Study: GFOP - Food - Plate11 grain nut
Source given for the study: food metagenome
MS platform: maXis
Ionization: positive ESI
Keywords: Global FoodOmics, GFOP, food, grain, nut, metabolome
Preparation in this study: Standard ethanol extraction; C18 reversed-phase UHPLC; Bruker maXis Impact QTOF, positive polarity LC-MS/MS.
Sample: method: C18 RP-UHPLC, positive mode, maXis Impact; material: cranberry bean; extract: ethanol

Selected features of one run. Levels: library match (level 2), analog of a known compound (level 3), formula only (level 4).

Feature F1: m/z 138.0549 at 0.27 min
78.0351	5
79.0418	5	C5H5N+•
80.0510	1
92.0499	25	C6H6N+ (CH2O2 lost)
93.0571	11	C6H7N+•
94.0656	44	C6H8N+ (CO2 lost)
95.0693	3
96.0458	6
110.0599	21	C6H8NO+ (CO lost)
111.0618	2
119.0347	7
136.0389	2
136.0618	4
138.0549	100	C7H8NO2+ (precursor)
ID: Ion formula C7H8NO2+; adduct and structure open. Likely class: Pyridines and derivatives.

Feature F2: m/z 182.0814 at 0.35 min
91.0546	100	C7H7+ benzyl/tropylium
92.0585	12
95.0493	59	C6H7O+ (piece *c1ccc(O)cc1)
105.0457	14
107.0495	26	C7H7O+ hydroxybenzyl
118.0648	11	C8H8N+ (CH2O2 + H2O lost)
119.0494	81	C8H7O+ (CH5NO2 lost)
120.0524	7
123.0435	67	C7H7O2+ (C2H5NO lost)
124.0474	7
136.0753	96	C8H10NO+ tyrosine immonium
137.0798	8
138.0547	10
147.0432	10
ID: [M+H]+ of Tyrosine (C9H11NO3); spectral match. C(N)(Cc1ccc(O)cc1)C(=O)O. (Carboxylic acids and derivatives)

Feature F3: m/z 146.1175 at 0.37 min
70.0660	15	C4H8N+ (C3H8O2 lost)
71.0742	16
72.0771	6
98.0972	4	C6H12N+ (CH4O2 lost)
100.1126	100	C6H14N+ (CH2O2 lost)
101.1138	4
105.0456	5
ID: Ion formula C7H16NO2+; adduct and structure open. Likely class: Carboxylic acids and derivatives.

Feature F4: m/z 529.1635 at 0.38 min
84.0455	3
119.0159	66	C4H7O2S+
120.0189	3
130.0498	16	C5H8NO3+
136.0425	43	C4H10NO2S+
137.0444	3
202.0541	11	C8H12NO3S+
248.0591	11	C9H14NO5S+
265.0851	100
266.0886	12
267.0850	3
268.1047	10
365.1087	3
ID: Ion formula C18H33N4O10S2+; adduct and structure open. Likely class: Carboxylic acids and derivatives.

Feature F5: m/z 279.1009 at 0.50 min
84.0447	72	C4H6NO+
87.0273	8	C4H7S+
102.0544	23	C4H8NO2+
104.0522	56	C4H10NS+
122.0596	10	C7H8NO+
130.0508	19	C5H8NO3+
133.0314	100	C5H9O2S+
134.0374	8
135.0292	7
136.0613	21
150.0591	49	C5H12NO2S+
168.0658	49	C8H10NO3+
170.0618	9
216.0677	16
ID: [M+H]+ of C10H18N2O5S. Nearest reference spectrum gamma-Glutamylmethionine, CSCCC(N=C(O)CCC(N)C(=O)O)C(=O)O; the fit is partial, so an isomer is as likely. Compound class: Organic acids and derivatives / Carboxylic acids and derivatives.

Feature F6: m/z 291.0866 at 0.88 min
119.0497	7	C8H7O+
123.0441	80	C7H7O2+
124.0490	4
139.0386	100	C7H7O3+
140.0427	12
143.0492	5	C10H7O+
147.0427	27
161.0607	24	C10H9O2+
163.0417	4
165.0545	10	C9H9O3+
179.0723	6
189.0550	6	C11H9O3+
207.0639	15
261.0273	6
ID: [M+H]+ of epicatechin (C15H14O6); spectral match. Oc1cc(O)c2c(c1)OC(c1ccc(O)c(O)c1)C(O)C2 Ambiguous: 3`,4,4`,5,7-Pentahydroxyflavan (Oc1cc(O)c2c(c1)OC(c1ccc(O)c(O)c1)CC2O) fits too. Belongs to Flavonoids.

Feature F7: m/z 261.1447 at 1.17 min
84.0449	100	C4H6NO+
85.0482	5
86.0970	73	C5H12N+
102.0549	6	C4H8NO2+
114.0553	9	C5H8NO2+
130.0497	30	C5H8NO3+
132.1019	29	C6H14NO2+
142.0496	41	C6H8NO3+
152.1073	15	C9H14NO+
156.0653	5	C7H10NO3+
169.0858	15	C9H13O3+ (C2H8N2O2 lost)
170.1185	8	C9H16NO2+ (C2H5NO3 lost)
198.1126	39	C10H16NO3+ (CH5NO2 lost)
244.1182	14	C11H18NO5+ (NH3 lost)
ID: Ion formula C11H21N2O5+; adduct and structure open. Likely class: Carboxylic acids and derivatives.

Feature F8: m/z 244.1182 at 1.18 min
84.0439	5	C4H6NO+
85.0285	7	C4H5O2+
97.0652	4
114.0563	4
130.0497	13	C5H8NO3+
142.0500	100	C6H8NO3+
143.0532	4
151.1249	13
156.0665	10	C7H10NO3+ (C4H8O2 lost)
169.0855	32	C9H13O3+ (C2H5NO2 lost)
198.1112	38
244.1200	20	C11H18NO5+ (precursor)
ID: C11H18NO5+; most likely C11H17NO5 as [M+H]+. No structure assigned. Likely class: Carboxylic acids and derivatives.
Possible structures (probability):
- CC(C)CC(C(=O)O)N1CC(C(=O)O)CC1=O as [M+H]+: 0.33
- CC(C)CC(C(=O)O)N1C(=O)CCC1C(=O)O as [M+H]+ (in silico): 0.04
- Leucinopine, CC(C)CC(NC(CCC(=O)O)C(=O)O)C(=O)O as [M+H-H2O]+: 0.03
- not listed: 0.60

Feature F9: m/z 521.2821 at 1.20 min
84.0445	3
86.0967	8	C5H12N+
130.0499	8	C5H8NO3+
132.1020	50	C6H14NO2+
133.1048	5
198.1124	15	C10H16NO3+
243.1349	2
244.1176	18	C11H18NO5+
245.1205	3
261.1443	100	C11H21N2O5+
262.1476	13
ID: Ion formula C22H41N4O10+; adduct and structure open. Likely class: Carboxylic acids and derivatives.

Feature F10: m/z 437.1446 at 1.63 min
107.0489	15	C7H7O+
139.0388	100	C7H7O3+
140.0414	11
149.0587	25
150.0637	3
169.0514	4
173.0606	3	C11H9O2+
191.0705	14	C11H11O3+
192.0687	3
257.0844	7
275.0562	3
275.0936	31
276.0940	5
ID: Level 2: C21H24O10 | [M+H]+ | OCC1OC(Oc2cc(O)c3c(c2)OC(c2ccc(O)cc2)C(O)C3)C(O)C(O)C1O Stereochemistry is not determined. Belongs to Phenylpropanoids and polyketides / Flavonoids.

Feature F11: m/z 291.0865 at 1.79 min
119.0489	6	C8H7O+
123.0441	56	C7H7O2+
124.0472	4
139.0388	100	C7H7O3+
140.0422	7
143.0502	4	C10H7O+
147.0436	24	C9H7O2+
151.0738	3
161.0593	16	C10H9O2+
165.0548	7	C9H9O3+
177.0555	4	C10H9O3+
179.0704	8	C10H11O3+
189.0543	5	C11H9O3+
207.0645	11	C11H11O4+ (C4H4O2 lost)
ID: [M+H]+ of epicatechin (C15H14O6); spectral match. Oc1cc(O)c2c(c1)OC(c1ccc(O)c(O)c1)C(O)C2 Alternative with the same formula: 3`,4,4`,5,7-Pentahydroxyflavan (Oc1cc(O)c2c(c1)OC(c1ccc(O)c(O)c1)CC2O). Belongs to Flavonoids.

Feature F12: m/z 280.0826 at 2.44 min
119.0493	32	C8H7O+
120.0524	5
147.0443	100	C9H7O2+
148.0464	12
178.0860	7	C10H12NO2+
182.0754	5
ID: Ion formula C13H14NO6+; adduct and structure open. Likely class: Carboxylic acids and derivatives.

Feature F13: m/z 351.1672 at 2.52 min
117.0335	6	C8H5O+
145.0288	34	C9H5O2+
146.0321	3
149.0618	4
175.1191	13	C6H15N4O2+
177.0544	100	C10H9O3+
178.0594	8
351.1671	6	C16H23N4O5+ (precursor)
ID: C16H23N4O5+; most likely C16H22N4O5 as [M+H]+. No structure assigned. Likely class: Carboxylic acids and derivatives.
Possible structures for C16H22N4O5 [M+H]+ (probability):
- COc1cc(C=CC(=O)NC(CCCNC(=N)N)C(=O)O)ccc1O (in silico): 0.20
- COc1ccc(C=CC(=O)NC(CCCN=C(N)N)C(=O)O)cc1O: 0.06
- not listed: 0.74

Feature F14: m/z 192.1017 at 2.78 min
106.0647	8	C7H8N+ (C4H6O2 lost)
107.0498	4	C7H7O+ (C4H7NO lost)
107.0721	16
108.0818	17	C7H10N+ (C4H4O2 lost)
120.0815	4	C8H10N+ (C3H4O2 lost)
134.0599	28	C8H8NO+ (C3H6O lost)
135.0436	4	C8H7O2+ (C3H7N lost)
148.0749	3
149.0831	32	C9H11NO+•
150.0911	63	C9H12NO+ (C2H2O lost)
151.0931	4
174.0905	6
181.0714	3
192.1015	100	C11H14NO2+ (precursor)
ID: Ion formula C11H14NO2+; adduct and structure open. Likely class: Pyridines and derivatives.

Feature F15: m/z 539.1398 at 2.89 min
123.0441	24	C7H7O2+
124.0479	3
127.0382	2
139.0392	100	C7H7O3+
140.0438	7
147.0437	8	C9H7O2+
151.0374	2
165.0550	15	C9H9O3+
181.0478	3
207.0662	8	C11H11O4+
249.0800	2
273.0769	6	C15H13O5+
291.0866	37	C15H15O6+
292.0908	5
ID: Ion formula C24H27O14+; adduct and structure open. Likely class: Flavonoids.

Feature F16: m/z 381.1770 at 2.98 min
147.0420	12	C7H5N3O+•
175.0393	48	C10H7O3+
175.1177	18
176.0388	7
201.0930	5
207.0645	100
208.0695	9
299.1638	6
331.2088	5
ID: C17H25N4O6+; most likely C17H24N4O6 as [M+H]+. No structure assigned. Likely class: Carboxylic acids and derivatives.
Possible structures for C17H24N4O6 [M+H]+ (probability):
- COc1cc(C=CC(=O)NC(CCCNC(=N)N)C(=O)O)cc(OC)c1O (in silico): 0.13
- not listed: 0.87

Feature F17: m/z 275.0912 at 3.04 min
92.0495	12
107.0493	55	C7H7O+
108.0439	13
121.0643	5	C8H9O+
124.0874	34
139.0389	100	C7H7O3+
140.0434	5
145.0645	14	C10H9O+
149.0587	20
156.0118	6
161.0593	5	C10H9O2+
191.0715	12	C11H11O3+ (C4H4O2 lost)
204.0428	9
213.1138	9
ID: Afzelechin, Oc1ccc(C2Oc3cc(O)cc(O)c3CC2O)cc1 or a close isomer (C15H14O5, [M+H]+). Likely class: Flavonoids.
Possible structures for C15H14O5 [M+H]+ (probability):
- Afzelechin, Oc1ccc(C2Oc3cc(O)cc(O)c3CC2O)cc1: 0.42
- not listed: 0.58

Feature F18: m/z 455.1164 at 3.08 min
127.0393	9	C6H7O3+
149.0202	7	C6H6NaO3+
182.9956	3
185.0434	3	C6H10NaO5+
201.0051	3
267.0872	3	C13H15O6+
311.0734	7	C12H16NaO8+
329.0842	29	C12H18NaO9+
330.0878	5
353.0812	3
393.1168	9	C17H22NaO9+ (CH2O3 lost)
394.1169	2
395.0942	10	C16H20NaO10+ (C2H4O2 lost)
455.1162	100	C18H24NaO12+ (precursor)
ID: C18H24O12, seen as [M+Na]+. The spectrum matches Licoagroside B, Cc1occc(=O)c1OC1OC(COC(=O)CC(C)(O)CC(=O)O)C(O)C(O)C1O (MSI level 2). A positional isomer or stereoisomer could give the same spectrum. Compound class: Lipids and lipid-like molecules > Saccharolipids.

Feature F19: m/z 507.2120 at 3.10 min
86.0973	28	C5H12N+
119.0154	87	C4H7O2S+
120.0205	10
130.0506	23	C5H8NO3+
136.0426	45	C4H10NO2S+
152.1061	14	C7H12N4+•
202.0533	25	C8H12NO3S+
243.1342	25	C11H19N2O4+
247.0722	6
248.0595	11	C9H14NO5S+
265.0853	100
266.0888	13
378.1700	23	C15H28N3O6S+
507.2085	6	C20H35N4O9S+ (precursor)
ID: C20H35N4O9S+; most likely C20H34N4O9S as [M+H]+. No structure assigned. Likely class: Carboxylic acids and derivatives.
Possible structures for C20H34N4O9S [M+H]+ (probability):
- CSCC(NC(=O)CCC(NC(=O)C(CC(C)C)NC(=O)CCC(N)C(=O)O)C(=O)O)C(=O)O (in silico): 0.18
- not listed: 0.82

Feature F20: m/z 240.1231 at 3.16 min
125.0584	12
126.0553	13	C6H8NO2+
138.0540	19
152.0708	40	C8H10NO2+ (C4H8O2 lost)
153.0747	6
164.0695	6
179.0911	5
194.1177	100	C11H16NO2+ (CH2O2 lost)
215.0706	7
240.1214	20	C12H18NO4+ (precursor)
ID: C12H18NO4+; most likely C12H17NO4 as [M+H]+. No structure assigned. Likely class: Carboxylic acids and derivatives.
Possible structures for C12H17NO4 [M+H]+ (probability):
- Cc1c(O)c(=O)ccn1C(CC(C)C)C(=O)O: 0.14
- Cc1cc(O)cc(=O)n1C(CC(C)C)C(=O)O: 0.10
- CCC(C)C(C(=O)O)n1ccc(=O)c(O)c1C: 0.04
- not listed: 0.72

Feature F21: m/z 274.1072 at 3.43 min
110.0380	13
123.0447	11	C7H7O2+
126.0558	7	C6H8NO2+
136.0398	14	C7H6NO2+
137.0467	13	C7H7NO2+•
138.0573	6
155.0830	5
183.0820	7
201.0914	22	C13H13O2+ (C2H3NO2 lost)
202.0936	6
211.0751	13	C14H11O2+ (CH5NO2 lost)
228.1019	100	C14H14NO2+ (CH2O2 lost)
229.1034	15
274.1068	26	C15H16NO4+ (precursor)
ID: C15H16NO4+; most likely C15H15NO4 as [M+H]+. No structure assigned. Likely class: Carboxylic acids and derivatives.
Possible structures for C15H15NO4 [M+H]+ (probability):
- 2-(3,4-dihydroxyanilino)-3-phenylpropanoic acid, O=C(O)C(Cc1ccccc1)Nc1ccc(O)c(O)c1: 0.11
- O=C(O)C(Cc1ccccc1)Nc1cc(O)cc(O)c1 (in silico): 0.06
- not listed: 0.83

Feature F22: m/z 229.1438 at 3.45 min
79.0549	20	C6H7+
91.0545	66	C7H7+
93.0703	17	C7H9+
105.0702	85	C8H9+
119.0865	28	C9H11+
121.1013	15	C9H13+
131.0860	21	C10H11+ (C2H10O4 lost)
133.0660	10	C9H9O+ (C3H12O3 lost)
133.1015	100	C10H13+ (C2H8O4 lost)
147.0806	14	C10H11O+ (C2H10O3 lost)
147.1173	26	C11H15+ (CH6O4 lost)
149.0972	16	C10H13O+ (C2H8O3 lost)
151.1124	15	C10H15O+ (C2H6O3 lost)
175.1118	23	C12H15O+ (3 H2O lost)
ID: C12H21O4+; most likely C12H20O4 as [M+H]+. No structure assigned.

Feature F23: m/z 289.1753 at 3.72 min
84.0448	73	C4H6NO+
86.0966	100	C5H12N+
130.0491	25
142.0502	14	C6H8NO3+
142.0859	16
152.1040	11
154.1220	10
160.1333	24	C8H18NO2+
169.0855	20	C9H13O3+
197.1314	8
198.1110	20
198.1492	14	C11H20NO2+ (C2H5NO3 lost)
226.1406	19
272.1493	13	C13H22NO5+ (NH3 lost)
ID: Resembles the [M+H]+ spectrum of gamma-Glutamylleucine (CC(C)CC(N=C(O)CCC(N)C(=O)O)C(=O)O, m/z 261.1445); the precursor differs by +C2H4. (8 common, 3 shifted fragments) That gives C13H24N2O5 ([M+H]+). The link is tentative.

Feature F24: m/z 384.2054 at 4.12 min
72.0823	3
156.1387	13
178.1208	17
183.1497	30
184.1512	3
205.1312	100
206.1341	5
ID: Unassigned.

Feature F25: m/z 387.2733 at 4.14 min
178.1191	19
179.1231	2
196.1287	4
205.1311	100	C10H18N2NaO+
206.1346	14
223.1417	2
ID: Ion formula C20H36N4NaO2+; adduct and structure open.

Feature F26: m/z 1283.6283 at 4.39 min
127.0368	10
141.0174	14
145.0490	44	C6H9O4+
159.0293	11	C6H7O5+
163.0601	72	C6H11O5+
321.0817	17	C12H17O10+
325.1130	35	C12H21O10+
339.0931	15	C12H19O11+
405.3515	25	C30H45+
406.3539	8
423.3624	100	C30H47O+
424.3665	50
441.3724	39	C30H49O2+
599.3931	18
ID: Ion formula C60H99O29+; adduct and structure open. Likely class: Prenol lipids.

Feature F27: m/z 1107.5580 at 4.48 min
141.0180	16	C6H5O4+
145.0503	12	C6H9O4+
159.0289	11	C6H7O5+
163.0589	30
177.0406	9
403.3345	8	C30H43+
421.3461	71	C30H45O+
422.3499	24
423.3662	8
439.3585	100	C30H47O2+
440.3625	32
457.3683	18	C30H49O3+
571.3985	11
597.3810	12
ID: C53H86O24, [M+H]+: C1(CO)OC(OC2C(OC3CCC4(C)C(CCC5(C)C4CC=C4C6CC(C)(C)C(O)C(OC7OCC(O)C(OC8OC(CO)C(O)C(O)C8O)C7O)C6(C)CCC45C)C3(C)CO)OC(C(=O)O)C(O)C2O)C(O)C(O)C1O or an isomer (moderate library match). (Prenol lipids)

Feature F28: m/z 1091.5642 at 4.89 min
141.0181	11	C6H5O4+
145.0492	8	C6H9O4+
159.0289	6	C6H7O5+
163.0605	18	C6H11O5+
217.1953	5
405.3523	19	C30H45+
406.3555	7
423.3626	100	C30H47O+
424.3665	34
425.3697	6
441.3732	17	C30H49O2+
442.3770	6
581.3854	6
599.3956	15
ID: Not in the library, but it fragments like a known compound (CC1(C)CC2C3=CCC4C5(C)CCC(OC6OC(C(=O)O)C(O)C(O)C6OC6OC(CO)C(O)C(O)C6O)C(C)(CO)C5CCC4(C)C3(C)CCC2(C)C(OC2OCC(O)C(OC3OC(CO)C(O)C(O)C3O)C2O)C1O) offset by -15.9949 = -O. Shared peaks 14, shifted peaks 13. Ion C53H87O23+, neutral C53H86O23. Treat the relationship as a lead only.

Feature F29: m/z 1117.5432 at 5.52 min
141.0177	9	C6H5O4+
145.0487	8
159.0280	7
163.0604	13	C6H11O5+
201.1638	5	C15H21+
203.1780	5
217.1940	5
365.3177	6
405.3520	24	C30H45+
406.3536	5
423.3629	100	C30H47O+
424.3662	33
581.3884	10
599.3962	12
ID: Ion formula C54H85O24+; adduct and structure open. Likely class: Prenol lipids.

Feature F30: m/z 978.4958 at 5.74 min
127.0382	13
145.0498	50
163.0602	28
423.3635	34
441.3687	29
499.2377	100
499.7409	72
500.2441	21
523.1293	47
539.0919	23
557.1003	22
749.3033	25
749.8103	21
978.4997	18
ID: Unknown.
